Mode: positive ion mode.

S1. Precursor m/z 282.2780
57.070|3 [C4H9+] 71.086|1 [C5H11+] 148.956|1 163.027|1 282.278|100 [C18H36NO+ precursor]
Annotation: Composition C18H36NO+; not identified further. Possibly formed in the source. Confidence 0.98. tR 699 s.

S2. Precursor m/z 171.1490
71.884|6 72.045|57 [C3H6NO+] 72.937|9 83.086|11 [C6H11+] 89.071|98 [C3H9N2O+] 99.947|6 116.972|15 171.149|100 [C9H19N2O+ precursor]
Annotation: Ion C9H19N2O+, likely [M+H]+ of C9H18N2O; structure open. Confidence 0.97. tR 693 s.
Possible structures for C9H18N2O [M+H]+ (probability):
- 3-Cyclohexyl-1,1-dimethylurea, CN(C)C(=O)NC1CCCCC1: 0.29
- other: 0.71

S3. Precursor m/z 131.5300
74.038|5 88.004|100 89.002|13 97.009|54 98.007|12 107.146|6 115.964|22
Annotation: Unknown. tR 693 s.

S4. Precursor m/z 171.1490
61.007|4 72.045|63 [C3H6NO+] 72.938|7 83.086|6 [C6H11+] 89.071|87 [C3H9N2O+] 116.972|29 171.149|100 [C9H19N2O+ precursor]
Annotation: Ion C9H19N2O+, likely [M+H]+ of C9H18N2O; structure open. Confidence 0.97. tR 713 s.
Possible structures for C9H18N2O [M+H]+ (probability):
- 3-Cyclohexyl-1,1-dimethylurea, CN(C)C(=O)NC1CCCCC1: 0.29
- other: 0.71

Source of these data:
Mass spectrometer: Q Exactive
Sample: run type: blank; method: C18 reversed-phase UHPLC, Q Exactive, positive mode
Project: SEED - Rat Cecum
Tags: SEED, CMI, rat, cecum
